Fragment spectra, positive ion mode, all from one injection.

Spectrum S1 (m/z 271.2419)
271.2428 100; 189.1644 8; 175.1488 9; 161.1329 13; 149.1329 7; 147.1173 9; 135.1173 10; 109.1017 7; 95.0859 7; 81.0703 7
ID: The ion is C20H31+. Estimated probability 1.00. Retention 21.3 min. Energy setting: 27.5.
Peak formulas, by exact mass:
271.2428: C20H31+ precursor
189.1644: C14H21+ loss of C6H10
175.1488: C13H19+ loss of C7H12
161.1329: C12H17+ loss of C8H14
149.1329: C11H17+ loss of C9H14
147.1173: C11H15+ loss of C9H16
135.1173: C10H15+ loss of C10H16
109.1017: C8H13+ loss of C12H18
95.0859: C7H11+ loss of C13H20
81.0703: C6H9+ loss of C14H22

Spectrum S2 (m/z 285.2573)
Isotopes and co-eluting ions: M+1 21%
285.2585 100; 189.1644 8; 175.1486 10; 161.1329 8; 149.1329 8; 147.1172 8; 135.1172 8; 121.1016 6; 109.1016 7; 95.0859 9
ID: The ion is C21H33+. Estimated probability 0.99. Retention 21.3 min. Energy setting: 27.5.
Peak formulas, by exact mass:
285.2585: C21H33+ precursor
189.1644: C14H21+ loss of C7H12
175.1486: C13H19+ loss of C8H14
161.1329: C12H17+ loss of C9H16
149.1329: C11H17+ loss of C10H16
147.1172: C11H15+ loss of C10H18
135.1172: C10H15+ loss of C11H18
121.1016: C9H13+ loss of C12H20
109.1016: C8H13+ loss of C13H20
95.0859: C7H11+ loss of C14H22

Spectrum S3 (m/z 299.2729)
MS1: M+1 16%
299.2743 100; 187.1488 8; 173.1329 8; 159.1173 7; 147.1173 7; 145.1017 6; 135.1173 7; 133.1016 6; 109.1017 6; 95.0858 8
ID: The ion is C22H35+. Estimated probability 0.98. Retention 21.3 min. Energy setting: 27.5.
Peak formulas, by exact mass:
299.2743: C22H35+ precursor
187.1488: C14H19+ loss of C8H16
173.1329: C13H17+ loss of C9H18
159.1173: C12H15+ loss of C10H20
147.1173: C11H15+ loss of C11H20
145.1017: C11H13+ loss of C11H22
135.1173: C10H15+ loss of C12H20
133.1016: C10H13+ loss of C12H22
109.1017: C8H13+ loss of C14H22
95.0858: C7H11+

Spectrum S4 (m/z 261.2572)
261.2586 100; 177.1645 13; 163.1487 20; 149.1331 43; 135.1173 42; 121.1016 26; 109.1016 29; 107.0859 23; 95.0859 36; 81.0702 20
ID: The ion is C19H33+. Likely class: Unsaturated hydrocarbons. Estimated probability 1.00. Retention 21.3 min. Energy setting: 27.5.
Peak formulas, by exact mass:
261.2586: C19H33+ precursor
177.1645: C13H21+ loss of C6H12
163.1487: C12H19+ loss of C7H14
149.1331: C11H17+ loss of C8H16
135.1173: C10H15+ loss of C9H18
121.1016: C9H13+ loss of C10H20
109.1016: C8H13+ loss of C11H20
107.0859: C8H11+ loss of C11H22
95.0859: C7H11+ loss of C12H22
81.0702: C6H9+ loss of C13H24

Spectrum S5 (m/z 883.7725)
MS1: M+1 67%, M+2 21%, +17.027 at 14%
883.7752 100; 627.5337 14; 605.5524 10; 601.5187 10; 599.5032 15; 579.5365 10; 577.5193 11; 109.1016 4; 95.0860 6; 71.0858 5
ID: C55H104NaO6+; most likely C55H104O6 as [M+Na]+. No structure assigned. Likely class: Glycerolipids. Estimated probability 0.94. Retention 21.4 min. Energy setting: 27.5.
Peak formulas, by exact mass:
883.7752: C55H104NaO6+ precursor
627.5337: C39H72NaO4+
599.5032: C37H68NaO4+
109.1016: C8H13+
95.0860: C7H11+
71.0858: C5H11+

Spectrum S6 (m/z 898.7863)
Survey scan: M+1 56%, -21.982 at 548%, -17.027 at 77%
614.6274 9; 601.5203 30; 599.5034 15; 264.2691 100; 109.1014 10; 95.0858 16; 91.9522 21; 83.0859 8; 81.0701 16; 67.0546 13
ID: The ion is C57H104NO6+. Estimated probability 1.00. Retention 21.4 min. Energy setting: 27.5.
Peak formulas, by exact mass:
614.6274: C42H80NO+
601.5203: C39H69O4+
599.5034: C39H67O4+
264.2691: C18H34N+
109.1014: C8H13+
95.0858: C7H11+
83.0859: C6H11+
81.0701: C6H9+
67.0546: C5H7+

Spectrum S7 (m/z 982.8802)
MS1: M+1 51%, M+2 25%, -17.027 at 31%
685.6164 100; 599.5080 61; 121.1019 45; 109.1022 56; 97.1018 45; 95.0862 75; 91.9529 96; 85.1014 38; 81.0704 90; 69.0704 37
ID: The ion is C63H116NO6+. Estimated probability 0.98. Retention 21.6 min. Energy setting: 27.5.
Peak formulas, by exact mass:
685.6164: C45H81O4+
599.5080: C39H67O4+
121.1019: C9H13+
109.1022: C8H13+
97.1018: C7H13+
95.0862: C7H11+
85.1014: C6H13+
81.0704: C6H9+
69.0704: C5H9+

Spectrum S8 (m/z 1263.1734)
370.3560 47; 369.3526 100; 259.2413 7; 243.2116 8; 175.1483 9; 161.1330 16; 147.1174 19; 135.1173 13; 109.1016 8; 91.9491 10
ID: Lipid CE 16:1 (C43H74O2, [2M+NH4]+); chains and positions are not fixed. This ion alone may not settle the call. Estimated probability 0.91. Retention 21.6 min. Energy setting: 27.5.
Peak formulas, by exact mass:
369.3526: C27H45+
259.2413: C19H31+
243.2116: C18H27+
175.1483: C13H19+
161.1330: C12H17+
147.1174: C11H15+
135.1173: C10H15+
109.1016: C8H13+

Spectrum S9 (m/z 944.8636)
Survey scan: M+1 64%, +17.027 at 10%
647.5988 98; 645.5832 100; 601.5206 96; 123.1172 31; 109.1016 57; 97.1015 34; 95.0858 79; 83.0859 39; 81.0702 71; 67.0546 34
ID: Lipid: TG 57:3 (C60H110O6, [M+NH4]+). Retention 21.7 min. Energy setting: 27.5.
Peak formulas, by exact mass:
647.5988: C42H79O4+
645.5832: C42H77O4+
601.5206: C39H69O4+
123.1172: C9H15+
109.1016: C8H13+
97.1015: C7H13+
95.0858: C7H11+
83.0859: C6H11+
81.0702: C6H9+
67.0546: C5H7+

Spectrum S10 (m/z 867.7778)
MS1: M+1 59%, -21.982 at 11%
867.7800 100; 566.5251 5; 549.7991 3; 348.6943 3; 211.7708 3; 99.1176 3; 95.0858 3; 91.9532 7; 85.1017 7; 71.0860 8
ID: Ion formula probably C55H104NaO5+. Retention 21.7 min. Energy setting: 27.5.
Peak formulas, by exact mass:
867.7800: C55H104NaO5+ precursor
99.1176: C7H15+
95.0858: C7H11+
85.1017: C6H13+
71.0860: C5H11+

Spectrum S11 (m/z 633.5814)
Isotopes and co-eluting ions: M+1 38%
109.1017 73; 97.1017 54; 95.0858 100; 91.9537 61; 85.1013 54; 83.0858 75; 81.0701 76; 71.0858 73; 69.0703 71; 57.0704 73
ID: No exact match. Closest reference: DG 34:1 ([M+H-H2O]+ 577.5190), shifted by +56.0626 (+C4H8). That gives C41H77O4+. Most simply C4H8 more (longer chain), position undetermined. Treat the relationship as a lead only. Retention 21.7 min. Energy setting: 27.5.
Peak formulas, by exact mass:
109.1017: C8H13+
97.1017: C7H13+
95.0858: C7H11+
85.1013: C6H13+
83.0858: C6H11+
81.0701: C6H9+
71.0858: C5H11+
69.0703: C5H9+
57.0704: C4H9+

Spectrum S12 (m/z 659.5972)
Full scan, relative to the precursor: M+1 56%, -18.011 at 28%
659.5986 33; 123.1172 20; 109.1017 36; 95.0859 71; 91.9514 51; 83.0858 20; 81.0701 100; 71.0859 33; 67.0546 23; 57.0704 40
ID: C43H79O4+; most likely C43H80O5 as [M+H-H2O]+. No structure assigned. Likely class: Glycerolipids. Estimated probability 0.90. Retention 21.8 min. Energy setting: 27.5.
Peak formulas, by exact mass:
659.5986: C43H79O4+ precursor
123.1172: C9H15+
109.1017: C8H13+
95.0859: C7H11+
83.0858: C6H11+
81.0701: C6H9+
71.0859: C5H11+
67.0546: C5H7+
57.0704: C4H9+

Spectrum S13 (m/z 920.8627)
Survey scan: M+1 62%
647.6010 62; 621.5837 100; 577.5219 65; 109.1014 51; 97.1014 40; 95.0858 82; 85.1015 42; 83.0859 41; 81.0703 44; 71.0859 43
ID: triacylglycerol; TG 55:1; C58H110O6; [M+NH4]+. Retention 21.9 min. Energy setting: 27.5.
Peak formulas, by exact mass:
647.6010: C42H79O4+
621.5837: C40H77O4+
577.5219: C37H69O4+
109.1014: C8H13+
97.1014: C7H13+
95.0858: C7H11+
85.1015: C6H13+
83.0859: C6H11+
81.0703: C6H9+
71.0859: C5H11+

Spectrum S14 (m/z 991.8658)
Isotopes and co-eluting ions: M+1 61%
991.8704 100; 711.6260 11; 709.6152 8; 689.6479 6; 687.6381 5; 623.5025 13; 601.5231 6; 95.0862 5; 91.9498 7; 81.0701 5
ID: C63H116NaO6+; most likely C63H116O6 as [M+Na]+. No structure assigned. Likely class: Glycerolipids. Estimated probability 0.95. Retention 22.0 min. Energy setting: 27.5.
Peak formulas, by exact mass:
991.8704: C63H116NaO6+ precursor
687.6381: C47H84NaO+
623.5025: C39H68NaO4+
95.0862: C7H11+
81.0701: C6H9+

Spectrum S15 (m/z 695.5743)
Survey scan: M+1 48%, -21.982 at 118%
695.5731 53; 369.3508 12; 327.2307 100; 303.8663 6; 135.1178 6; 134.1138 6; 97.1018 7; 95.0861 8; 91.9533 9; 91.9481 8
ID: Lipid CE 20:4 (C47H76O2, [M+Na]+); chains and positions are not fixed. Estimated probability 0.90. Retention 22.1 min. Energy setting: 27.5.
Peak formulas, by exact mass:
695.5731: C47H76NaO2+ precursor
135.1178: C10H15+
97.1018: C7H13+
95.0861: C7H11+

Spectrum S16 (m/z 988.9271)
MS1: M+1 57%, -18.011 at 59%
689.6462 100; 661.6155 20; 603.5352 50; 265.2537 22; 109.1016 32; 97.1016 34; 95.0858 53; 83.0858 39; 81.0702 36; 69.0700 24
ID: [M+NH4]+ of TG 60:2, C63H118O6 (rule-based lipid annotation). Retention 22.2 min. Energy setting: 27.5.
Peak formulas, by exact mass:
689.6462: C45H85O4+
661.6155: C43H81O4+
603.5352: C39H71O4+
265.2537: C18H33O+
109.1016: C8H13+
97.1016: C7H13+
95.0858: C7H11+
83.0858: C6H11+
81.0702: C6H9+
69.0700: C5H9+

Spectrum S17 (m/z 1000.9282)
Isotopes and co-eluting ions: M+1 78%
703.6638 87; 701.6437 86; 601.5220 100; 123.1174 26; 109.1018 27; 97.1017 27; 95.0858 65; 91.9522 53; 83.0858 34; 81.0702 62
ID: Lipid: TG 61:3 (C64H118O6, [M+NH4]+). Retention 22.2 min. Energy setting: 27.5.
Peak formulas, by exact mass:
703.6638: C46H87O4+
701.6437: C46H85O4+
601.5220: C39H69O4+
123.1174: C9H15+
109.1018: C8H13+
97.1017: C7H13+
95.0858: C7H11+
83.0858: C6H11+
81.0702: C6H9+

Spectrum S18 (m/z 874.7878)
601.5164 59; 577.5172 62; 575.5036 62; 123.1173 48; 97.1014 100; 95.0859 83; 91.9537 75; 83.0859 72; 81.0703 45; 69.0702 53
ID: The ion is C55H104NO6+. Likely class: Glycerolipids. Estimated probability 0.96. Retention 22.2 min. Energy setting: 27.5.
Peak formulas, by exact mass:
601.5164: C39H69O4+
577.5172: C37H69O4+
575.5036: C37H67O4+
123.1173: C9H15+
97.1014: C7H13+
95.0859: C7H11+
83.0859: C6H11+
81.0703: C6H9+
69.0702: C5H9+

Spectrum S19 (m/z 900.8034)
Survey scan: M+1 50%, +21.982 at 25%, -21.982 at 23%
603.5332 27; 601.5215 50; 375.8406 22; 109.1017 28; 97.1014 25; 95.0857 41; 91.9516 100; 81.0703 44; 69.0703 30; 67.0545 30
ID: triacylglycerol; TG 54:4; C57H102O6; [M+NH4]+. Retention 22.3 min. Energy setting: 27.5.
Peak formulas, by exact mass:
603.5332: C39H71O4+
601.5215: C39H69O4+
109.1017: C8H13+
97.1014: C7H13+
95.0857: C7H11+
81.0703: C6H9+
69.0703: C5H9+
67.0545: C5H7+

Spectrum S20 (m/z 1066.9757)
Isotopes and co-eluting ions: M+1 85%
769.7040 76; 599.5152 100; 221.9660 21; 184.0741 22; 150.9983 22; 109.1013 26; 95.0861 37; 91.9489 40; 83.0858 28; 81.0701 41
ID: The ion is C69H128NO6+. Likely class: Glycerolipids. Estimated probability 0.96. Retention 22.3 min. Energy setting: 27.5.
Peak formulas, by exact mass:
769.7040: C51H93O4+
109.1013: C8H13+
95.0861: C7H11+
83.0858: C6H11+
81.0701: C6H9+

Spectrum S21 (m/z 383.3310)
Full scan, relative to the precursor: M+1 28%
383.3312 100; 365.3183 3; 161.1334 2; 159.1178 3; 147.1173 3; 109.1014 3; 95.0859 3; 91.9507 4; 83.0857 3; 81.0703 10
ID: The ion is C27H43O+. Likely class: Steroids and steroid derivatives. Estimated probability 0.92. Retention 22.3 min. Energy setting: 27.5.
Peak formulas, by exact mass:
383.3312: C27H43O+ precursor
365.3183: C27H41+ loss of H2O
161.1334: C12H17+
159.1178: C12H15+
147.1173: C11H15+
109.1014: C8H13+
95.0859: C7H11+
83.0857: C6H11+
81.0703: C6H9+
Ranked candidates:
0.13 20,22-dihydroxycholesterol, CC(C)CCC(O)C(C)(O)C1CCC2C3CC=C4CC(O)CCC4(C)C3CCC21C as [M+H-2H2O]+
0.06 24-Dehydroprevitamin D3, CC(C)=CCCC(C)C1CCC2C(C=CC3=C(C)CCC(O)C3)=CCCC21C as [M+H]+
0.04 25-epoxycholesterol, CC(CCC1OC1(C)C)C1CCC2C3CC=C4CC(O)CCC4(C)C3CCC12C as [M+H-H2O]+
0.03 CC1=C(C)C1CC(C)C1CCC2C3CC=C4CC(O)CCC4(C)C3CCC12C as [M+H]+
0.74 none of these

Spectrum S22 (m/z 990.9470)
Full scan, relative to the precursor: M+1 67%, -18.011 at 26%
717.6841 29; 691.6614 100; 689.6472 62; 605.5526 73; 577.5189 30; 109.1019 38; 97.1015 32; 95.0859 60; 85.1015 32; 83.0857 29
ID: triacylglycerol; TG 60:1; C63H120O6; [M+NH4]+. Retention 22.6 min. Energy setting: 27.5.
Peak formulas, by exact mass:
717.6841: C47H89O4+
691.6614: C45H87O4+
689.6472: C45H85O4+
605.5526: C39H73O4+
577.5189: C37H69O4+
109.1019: C8H13+
97.1015: C7H13+
95.0859: C7H11+
85.1015: C6H13+
83.0857: C6H11+

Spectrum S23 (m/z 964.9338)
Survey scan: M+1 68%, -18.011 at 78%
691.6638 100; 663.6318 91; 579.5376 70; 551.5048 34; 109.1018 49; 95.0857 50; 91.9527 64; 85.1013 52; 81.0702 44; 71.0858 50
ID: Ion formula probably C61H122NO6+. Retention 22.6 min. Energy setting: 27.5.
Peak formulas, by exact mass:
691.6638: C45H87O4+
663.6318: C43H83O4+
579.5376: C37H71O4+
551.5048: C35H67O4+
109.1018: C8H13+
95.0857: C7H11+
85.1013: C6H13+
81.0702: C6H9+
71.0858: C5H11+

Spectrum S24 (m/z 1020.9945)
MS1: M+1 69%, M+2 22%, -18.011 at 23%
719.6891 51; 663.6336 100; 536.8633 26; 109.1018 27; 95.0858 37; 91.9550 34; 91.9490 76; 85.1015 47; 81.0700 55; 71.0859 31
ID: [M+NH4]+ of TG 62:0, C65H126O6 (rule-based lipid annotation). Retention 23.2 min. Energy setting: 27.5.
Peak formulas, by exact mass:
719.6891: C47H91O4+
663.6336: C43H83O4+
109.1018: C8H13+
95.0858: C7H11+
85.1015: C6H13+
81.0700: C6H9+
71.0859: C5H11+

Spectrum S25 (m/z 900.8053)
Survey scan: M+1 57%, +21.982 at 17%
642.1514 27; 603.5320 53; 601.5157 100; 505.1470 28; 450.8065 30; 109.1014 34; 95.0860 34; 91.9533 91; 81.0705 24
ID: triacylglycerol; TG 54:4; C57H102O6; [M+NH4]+. Retention 23.4 min. Energy setting: 27.5.
Peak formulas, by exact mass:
603.5320: C39H71O4+
601.5157: C39H69O4+
109.1014: C8H13+
95.0860: C7H11+
81.0705: C6H9+

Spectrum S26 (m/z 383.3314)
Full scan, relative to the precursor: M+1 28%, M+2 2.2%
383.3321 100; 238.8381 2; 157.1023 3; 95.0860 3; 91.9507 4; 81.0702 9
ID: The ion is C27H43O+. Likely class: Steroids and steroid derivatives. Estimated probability 0.94. Retention 24.7 min. Energy setting: 27.5.
Peak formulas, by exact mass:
383.3321: C27H43O+ precursor
157.1023: C12H13+
95.0860: C7H11+
81.0702: C6H9+
Ranked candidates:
0.30 3,5-cholestadien-7-one, CC(C)CCCC(C)C1CCC2C3C(=O)C=C4C=CCCC4(C)C3CCC12C as [M+H]+
0.09 CC(C)CCCC(C)C1CCC2C3C(C=O)=C4C=CCCC4(C)C3CCC12C as [M+H]+
0.06 7-Oxocholesterol, CC(C)CCCC(C)C1CCC2C3C(=O)C=C4CC(O)CCC4(C)C3CCC12C as [M+H-H2O]+
0.04 CC(C)CCCC(C)C1CCC2C3C=CC4CC(=O)C=CC4(C)C3CCC12C as [M+H]+
0.51 none of these

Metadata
Source: Mus musculus
Instrument: Thermo Q Exactive Orbitrap
Treatment: dimethyl fumarate
Material: blood plasma
Medium: high-fat diet
Run details: chromatography: Reversed phase; Thermo Acclaim C30 (150 x 2.1mm,3um); diet: HFD; sample source: Plasma
Data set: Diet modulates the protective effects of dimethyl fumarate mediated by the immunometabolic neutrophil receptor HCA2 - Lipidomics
